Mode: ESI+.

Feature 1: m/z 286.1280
97.029 <142> C5H5O2+
110.060 <1000> C6H8NO+
127.039 <34>
254.102 <178> C12H16NO5+ (CH4O lost)
286.128 <821> precursor
Identity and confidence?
The ion is C13H20NO6+. Eluted at 76 s.

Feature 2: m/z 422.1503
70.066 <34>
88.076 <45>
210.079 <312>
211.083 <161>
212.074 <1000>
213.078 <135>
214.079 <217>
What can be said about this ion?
Unknown. Eluted at 78 s.

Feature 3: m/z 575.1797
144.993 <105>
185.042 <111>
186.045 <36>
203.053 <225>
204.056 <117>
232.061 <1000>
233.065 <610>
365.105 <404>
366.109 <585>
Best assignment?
Unassigned. Eluted at 82 s.

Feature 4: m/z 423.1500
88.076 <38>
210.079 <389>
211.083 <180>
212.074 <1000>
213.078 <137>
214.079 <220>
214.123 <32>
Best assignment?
Unknown. Eluted at 84 s.

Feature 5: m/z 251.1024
80.050 <163> C5H6N+
94.066 <121> C6H8N+
108.045 <228> C6H6NO+
122.060 <495> C7H8NO+
123.055 <106> C6H7N2O+
132.044 <75> C8H6NO+
139.087 <49> C7H11N2O+
149.071 <404> C8H9N2O+
150.055 <1000> C8H8NO2+
167.081 <118> C8H11N2O2+ (C4H4O2 lost)
191.081 <286> C10H11N2O2+ (C2H4O2 lost)
192.065 <489> C10H10NO3+ (C2H5NO lost)
209.092 <89> C10H13N2O3+ (C2H2O lost)
251.102 <61> precursor
What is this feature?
C12H15N2O4+; most likely C12H14N2O4 as [M+H]+. No structure assigned. Eluted at 89 s.

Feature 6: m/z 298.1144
72.081 <47> C4H10N+
89.108 <59>
97.029 <39>
108.045 <51> C6H6NO+
122.060 <48> C7H8NO+
136.062 <1000> C5H6N5+
143.974 <61>
150.055 <48> C8H8NO2+
185.985 <46>
190.987 <40>
192.962 <36>
227.011 <54>
280.104 <283> C11H14N5O4+ (H2O lost)
298.114 <928> precursor
Which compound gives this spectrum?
The ion is C11H16N5O5+. Eluted at 96 s.

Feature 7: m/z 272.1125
97.029 <119> C5H5O2+
110.060 <1000> C6H8NO+
254.102 <107> C12H16NO5+ (H2O lost)
272.113 <918> precursor
What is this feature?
The ion is C12H18NO6+. Eluted at 96 s.

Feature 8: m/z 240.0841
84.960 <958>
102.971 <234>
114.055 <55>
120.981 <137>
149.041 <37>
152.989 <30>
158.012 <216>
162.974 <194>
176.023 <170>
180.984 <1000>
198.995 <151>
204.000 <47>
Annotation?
Unknown. Eluted at 101 s.

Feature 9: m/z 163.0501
91.055 <103> C7H7+ (CN2O2 lost)
95.050 <483> C6H7O+ (C2N2O lost)
95.061 <128>
107.061 <41> C6H7N2+ (C2O2 lost)
119.049 <426>
123.044 <1000> C7H7O2+ (CN2 lost)
123.055 <840>
123.092 <148>
124.039 <108> C6H6NO2+ (C2HN lost)
137.060 <61>
137.107 <122>
147.043 <176>
147.055 <188>
147.092 <140>
Best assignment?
Best ion formula, uncertain: C8H7N2O2+. Eluted at 111 s.

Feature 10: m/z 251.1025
80.050 <154> C5H6N+
94.066 <113> C6H8N+
108.045 <198> C6H6NO+
122.060 <475> C7H8NO+
123.055 <105> C6H7N2O+
132.044 <90> C8H6NO+
139.087 <54> C7H11N2O+
149.071 <400> C8H9N2O+
150.055 <1000> C8H8NO2+
167.081 <125> C8H11N2O2+ (C4H4O2 lost)
191.081 <282> C10H11N2O2+ (C2H4O2 lost)
192.065 <495> C10H10NO3+ (C2H5NO lost)
209.092 <93> C10H13N2O3+ (C2H2O lost)
251.102 <71> precursor
Which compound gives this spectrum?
C12H15N2O4+; most likely C12H14N2O4 as [M+H]+. No structure assigned. Eluted at 112 s.

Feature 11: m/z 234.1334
86.097 <318> C5H12N+
88.040 <35>
96.045 <51> C5H6NO+
98.097 <74> C6H12N+
103.039 <36>
128.107 <263> C7H14NO+
132.102 <193> C6H14NO2+
152.107 <48> C9H14NO+ (CH6O4 lost)
158.118 <55> C8H16NO2+ (C2H4O3 lost)
170.117 <73> C9H16NO2+ (CH2O2 + H2O lost)
174.112 <101> C8H16NO3+ (C2H4O2 lost)
188.128 <1000> C9H18NO3+ (CH2O2 lost)
198.112 <61> C10H16NO3+ (2 H2O lost)
234.133 <213> precursor
Which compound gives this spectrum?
C10H20NO5+; most likely C10H19NO5 as [M+H]+. No structure assigned. Class: Carboxylic acids and derivatives. Eluted at 117 s.
Ranked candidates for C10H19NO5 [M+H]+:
- CC(C)CC(NCC(O)CC(=O)O)C(=O)O (in silico): 16%
- CC(C)CC(NCCC(O)C(=O)O)C(=O)O: 11%
- none of these: 73%

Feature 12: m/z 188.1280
71.050 <287> C4H7O+
72.045 <69> C3H6NO+
84.045 <113> C4H6NO+
86.097 <66> C5H12N+
90.055 <132> C3H8NO2+ (C6H10O lost)
100.076 <83> C5H10NO+ (C4H8O2 lost)
124.076 <40>
126.055 <80> C6H8NO2+ (C3H10O lost)
128.071 <1000> C6H10NO2+ (C3H8O lost)
142.086 <46> C7H12NO2+ (C2H6O lost)
160.097 <45> C7H14NO3+ (C2H4 lost)
170.081 <89>
188.128 <98> precursor
Which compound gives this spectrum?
The ion is C9H18NO3+. Possibly formed in the source. Co-elutes with scan 11, which gives this ion as a fragment: possibly formed in the source. Eluted at 120 s.

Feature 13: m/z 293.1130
126.055 <143> C6H8NO2+
146.060 <142> C9H8NO+
162.055 <210> C9H8NO2+
187.087 <146> C11H11N2O+
188.071 <147> C11H10NO2+
197.071 <1000> C12H9N2O+ (C2H8O4 lost)
203.081 <158> C11H11N2O2+ (C3H6O3 lost)
204.066 <397> C11H10NO3+ (C3H7NO2 lost)
215.082 <797> C12H11N2O2+ (C2H6O3 lost)
216.065 <198> C12H10NO3+ (C2H7NO2 lost)
233.092 <331> C12H13N2O3+ (C2H4O2 lost)
257.092 <927> C14H13N2O3+ (2 H2O lost)
275.102 <819> C14H15N2O4+ (H2O lost)
293.112 <819> precursor
Annotation?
The ion is C14H17N2O5+. Eluted at 123 s.

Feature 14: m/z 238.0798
82.027 <77> C2H5NNaO+
136.038 <63> C5H7NNaO2+
136.062 <1000>
138.016 <176> C4H5NNaO3+
148.062 <79>
153.063 <38>
174.077 <56>
178.072 <136>
179.043 <577> C6H8N2NaO3+ (C2H5NO lost)
180.027 <363> C6H7NNaO4+ (C2H6N2 lost)
202.072 <66>
220.081 <34>
221.053 <236> C8H10N2NaO4+ (NH3 lost)
Best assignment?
The ion is C8H13N3NaO4+. Another ion of the same compound would help confirm this. Eluted at 126 s.

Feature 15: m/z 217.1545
72.081 <1000> C4H10N+
73.029 <31>
86.061 <516> C4H8NO+
118.086 <42> C5H12NO2+ (C5H9NO lost)
128.071 <61> C6H10NO2+ (C4H11NO lost)
140.070 <43> C7H10NO2+ (C3H11NO lost)
158.081 <256> C7H12NO3+ (C3H9N lost)
217.155 <43> precursor
Which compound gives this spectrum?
C10H21N2O3+; most likely C10H20N2O3 as [M+H]+. No structure assigned. Eluted at 128 s.

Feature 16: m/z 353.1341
126.055 <686> C6H8NO2+
138.055 <1000> C7H8NO2+
162.055 <308> C9H8NO2+
168.066 <510> C8H10NO3+
188.071 <413> C11H10NO2+
191.082 <292> C10H11N2O2+
215.081 <333> C12H11N2O2+
216.066 <708> C12H10NO3+
233.092 <531> C12H13N2O3+
234.076 <648> C12H12NO4+
257.092 <314> C14H13N2O3+ (C2H8O4 lost)
275.102 <647> C14H15N2O4+ (C2H6O3 lost)
293.113 <277> C14H17N2O5+ (C2H4O2 lost)
353.133 <342> precursor
Annotation?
Best ion formula, uncertain: C16H21N2O7+. Eluted at 133 s.

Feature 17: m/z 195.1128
70.066 <1000> C4H8N+
71.050 <238> C4H7O+
72.081 <847> C4H10N+
82.066 <351> C5H8N+
98.060 <428> C5H8NO+ (C5H7NO lost)
109.076 <658> C6H9N2+ (C4H6O2 lost)
124.112 <283> C8H14N+ (C2HNO2 lost)
137.071 <570> C7H9N2O+ (C3H6O lost)
138.055 <392> C7H8NO2+ (C3H7N lost)
155.081 <567> C7H11N2O2+ (C3H4 lost)
166.046 <282>
169.134 <444>
179.082 <389> C9H11N2O2+ (CH4 lost)
179.118 <681>
What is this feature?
The ion is C10H15N2O2+. Eluted at 134 s.

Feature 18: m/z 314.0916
97.029 <451> C5H5O2+
136.062 <1000> C5H6N5+ protonated adenine
143.016 <43> C6H7O2S+
164.057 <83> C6H6N5O+
178.072 <36> C7H8N5O+
296.081 <39>
314.091 <121> precursor
Which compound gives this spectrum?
Neutral formula C11H15N5O4S ([M+H]+); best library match 5'-Deoxy-5'-(methylsulfinyl)adenosine, SMILES CS(=O)CC1OC(n2cnc3c(N)ncnc32)C(O)C1O. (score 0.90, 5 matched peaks). Eluted at 134 s.

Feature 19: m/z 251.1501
80.050 <152> C5H6N+
86.097 <124> C5H12N+
94.066 <119> C6H8N+
108.045 <251> C6H6NO+
110.072 <714> C5H8N3+
122.060 <490> C7H8NO+
149.071 <429> C8H9N2O+
150.055 <1000> C8H8NO2+
166.061 <156> C7H8N3O2+ (C5H11N lost)
167.081 <120> C8H11N2O2+ (C4H8N2 lost)
178.134 <227> C10H16N3+ (C2H3NO2 lost)
191.081 <276> C10H11N2O2+ (C2H8N2 lost)
192.065 <470>
251.150 <914> precursor
Which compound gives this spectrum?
Best ion formula, uncertain: C12H19N4O2+. Eluted at 135 s.

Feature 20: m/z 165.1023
80.050 <181> C5H6N+ (C4H7NO lost)
83.061 <538> C4H7N2+ (C5H6O lost)
84.045 <293> C4H6NO+ (C5H7N lost)
107.061 <97> C6H7N2+ (C3H6O lost)
108.045 <187> C6H6NO+ (C3H7N lost)
121.065 <255> C8H9O+ (CH4N2 lost)
122.068 <722>
123.055 <442> C6H7N2O+ (C3H6 lost)
125.071 <1000> C6H9N2O+ (C3H4 lost)
139.123 <80>
143.974 <559>
149.071 <141> C8H9N2O+ (CH4 lost)
149.107 <203>
161.985 <113>
Best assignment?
The ion is C9H13N2O+. Eluted at 140 s.

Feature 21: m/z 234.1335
72.045 <43> C3H6NO+
86.097 <365> C5H12N+
88.040 <67> C3H6NO2+
96.045 <56> C5H6NO+
128.107 <338> C7H14NO+
132.102 <251> C6H14NO2+
142.050 <66>
152.107 <64> C9H14NO+ (CH6O4 lost)
158.117 <60> C8H16NO2+ (C2H4O3 lost)
170.117 <87> C9H16NO2+ (CH2O2 + H2O lost)
174.112 <159> C8H16NO3+ (C2H4O2 lost)
188.128 <1000> C9H18NO3+ (CH2O2 lost)
198.112 <65> C10H16NO3+ (2 H2O lost)
234.134 <269> precursor
What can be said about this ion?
C10H20NO5+; most likely C10H19NO5 as [M+H]+. No structure assigned. Eluted at 142 s.
Ranked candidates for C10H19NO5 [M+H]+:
- CC(C)CC(NCC(O)CC(=O)O)C(=O)O (in silico): 16%
- CC(C)CC(NCCC(O)C(=O)O)C(=O)O: 11%
- none of these: 73%

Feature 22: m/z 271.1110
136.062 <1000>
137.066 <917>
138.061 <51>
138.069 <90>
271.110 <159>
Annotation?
Unknown. Eluted at 152 s.

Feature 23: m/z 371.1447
84.045 <476> C4H6NO+
126.055 <1000> C6H8NO2+
138.055 <212> C7H8NO2+
168.066 <242> C8H10NO3+
186.076 <254> C8H12NO4+
191.082 <433> C10H11N2O2+
192.066 <242> C10H10NO3+
204.066 <193> C11H10NO3+
216.066 <211>
233.092 <653> C12H13N2O3+
234.076 <300> C12H12NO4+
275.102 <570> C14H15N2O4+ (C2H8O4 lost)
335.124 <179> C16H19N2O6+ (2 H2O lost)
353.134 <229> C16H21N2O7+ (H2O lost)
What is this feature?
Best ion formula, uncertain: C16H23N2O8+. Eluted at 157 s.

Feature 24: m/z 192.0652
80.050 <95> C5H6N+
81.034 <93> C5H5O+
94.066 <196> C6H8N+ (C4H2O3 lost)
95.050 <48> C6H7O+ (C4H3NO2 lost)
108.045 <248> C6H6NO+ (C4H4O2 lost)
122.060 <423> C7H8NO+ (C3H2O2 lost)
123.044 <76> C7H7O2+ (C3H3NO lost)
132.044 <72> C8H6NO+ (C2H4O2 lost)
150.055 <1000> C8H8NO2+ (C2H2O lost)
192.065 <69> precursor
Which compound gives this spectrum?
The ion is C10H10NO3+. Eluted at 158 s.

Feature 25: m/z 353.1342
126.055 <414> C6H8NO2+
146.060 <303> C9H8NO+
162.055 <375> C9H8NO2+
188.071 <556> C11H10NO2+
191.081 <439> C10H11N2O2+
203.082 <281> C11H11N2O2+
215.082 <486> C12H11N2O2+
216.066 <1000> C12H10NO3+
233.092 <824> C12H13N2O3+
234.076 <792> C12H12NO4+
257.092 <428> C14H13N2O3+ (C2H8O4 lost)
275.102 <846> C14H15N2O4+ (C2H6O3 lost)
293.113 <297> C14H17N2O5+ (C2H4O2 lost)
353.133 <388> precursor
Best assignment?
Best ion formula, uncertain: C16H21N2O7+. Eluted at 163 s.

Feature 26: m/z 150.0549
79.055 <39>
81.034 <41> C5H5O+ (C3H3NO lost)
82.037 <51>
82.066 <142>
106.065 <72> C7H8N+ (CO2 lost)
107.049 <129> C7H7O+ (HNCO lost)
107.086 <35>
109.052 <35>
109.101 <32>
110.060 <1000>
122.060 <92> C7H8NO+ (CO lost)
124.076 <109>
134.060 <430>
135.080 <36>
Which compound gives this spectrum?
The ion is C8H8NO2+. Eluted at 176 s.

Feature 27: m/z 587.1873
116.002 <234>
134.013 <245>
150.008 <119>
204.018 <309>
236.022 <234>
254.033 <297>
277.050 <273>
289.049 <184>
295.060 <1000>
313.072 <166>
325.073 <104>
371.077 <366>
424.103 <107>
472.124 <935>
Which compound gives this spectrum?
No confident match or formula. Eluted at 176 s.

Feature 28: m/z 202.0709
70.029 <74> C3H4NO+
96.045 <85>
97.029 <153>
98.024 <360> C4H4NO2+
100.040 <43> C4H6NO2+
112.040 <145> C5H6NO2+ (C3H6O3 lost)
114.055 <47> C5H8NO2+ (C3H4O3 lost)
124.039 <783> C6H6NO2+ (C2H6O3 lost)
125.023 <55>
142.050 <1000> C6H8NO3+ (C2H4O2 lost)
160.060 <350> C6H10NO4+ (C2H2O lost)
184.060 <249> C8H10NO4+ (H2O lost)
Identity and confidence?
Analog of 3-hydroxybutyroyl homoserine (CC(O)CC(=O)NC(CCO)C(=O)O); mass difference -4.0313, -H4. Likely C8H11NO5, observed as [M+H]+. Probably four fewer hydrogens (two more double bonds or rings); the site is not known. The link is tentative. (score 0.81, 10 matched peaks). Eluted at 178 s.

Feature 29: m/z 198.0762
82.066 <304> C5H8N+
86.061 <287> C4H8NO+
96.045 <273> C5H6NO+
98.060 <377> C5H8NO+
110.060 <531> C6H8NO+ (C3H4O3 lost)
126.055 <404> C6H8NO2+ (C3H4O2 lost)
127.087 <286>
128.090 <482>
138.055 <604> C7H8NO2+ (C2H4O2 lost)
152.070 <235> C8H10NO2+ (CH2O2 lost)
156.066 <1000> C7H10NO3+ (C2H2O lost)
168.066 <416> C8H10NO3+ (CH2O lost)
180.102 <583>
198.075 <508> precursor
What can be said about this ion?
The ion is C9H12NO4+. Eluted at 188 s.

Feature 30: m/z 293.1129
84.045 <505> C4H6NO+
126.055 <355> C6H8NO2+
136.076 <243> C8H10NO+
146.060 <204> C9H8NO+
150.055 <211> C8H8NO2+
164.071 <379> C9H10NO2+
174.055 <218> C10H8NO2+
191.081 <417> C10H11N2O2+
192.065 <925> C10H10NO3+
205.097 <332> C11H13N2O2+ (C3H4O3 lost)
233.092 <952> C12H13N2O3+ (C2H4O2 lost)
234.076 <214> C12H12NO4+ (C2H5NO lost)
275.102 <323> C14H15N2O4+ (H2O lost)
293.113 <1000> precursor
Which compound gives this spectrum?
The ion is C14H17N2O5+. Eluted at 191 s.

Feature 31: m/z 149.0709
79.055 <177> C6H7+ (C2H2N2O lost)
80.050 <137> C5H6N+ (C3H3NO lost)
81.034 <584> C5H5O+ (C3H4N2 lost)
94.066 <685> C6H8N+ (C2HNO lost)
95.050 <497> C6H7O+ (C2H2N2 lost)
104.053 <108>
105.034 <110> C7H5O+ (CH4N2 lost)
108.045 <216> C6H6NO+ (C2H3N lost)
122.019 <113>
122.060 <1000> C7H8NO+ (HCN lost)
123.044 <843>
132.045 <118> C8H6NO+ (NH3 lost)
133.030 <112>
135.051 <173>
What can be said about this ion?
The ion is C8H9N2O+. Eluted at 203 s.

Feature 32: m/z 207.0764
110.060 <65> C6H8NO+ (C4H3NO2 lost)
120.045 <317> C7H6NO+ (C3H5NO2 lost)
137.071 <131> C7H9N2O+ (C3H2O2 lost)
148.039 <601> C8H6NO2+ (C2H5NO lost)
165.066 <1000> C8H9N2O2+ (C2H2O lost)
189.066 <33>
189.102 <395>
207.076 <425> precursor
What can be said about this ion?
The ion is C10H11N2O3+. Eluted at 207 s.

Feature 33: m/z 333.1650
84.045 <62> C4H6NO+
86.097 <89> C5H12N+
124.063 <66>
125.071 <95> C6H9N2O+
137.071 <124> C7H9N2O+
153.066 <241> C7H9N2O2+
182.069 <63>
183.077 <81> C8H11N2O3+
183.969 <84>
251.139 <162> C13H19N2O3+ (CH6O4 lost)
267.134 <1000> C13H19N2O4+ (CH6O3 lost)
297.145 <521> C14H21N2O5+ (2 H2O lost)
315.155 <238> C14H23N2O6+ (H2O lost)
333.166 <600> precursor
Best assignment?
Formula C14H24N2O7 ([M+H]+), rings plus double bonds: 4. No structure assigned. Eluted at 211 s.

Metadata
Mass spectrometer: Q Exactive
Run type: medium control
Extract: methanol
Medium: YMS
Data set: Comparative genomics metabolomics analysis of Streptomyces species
Keywords: Clavulanic acid, Streptomyces, Microbial metabolomics
Accession: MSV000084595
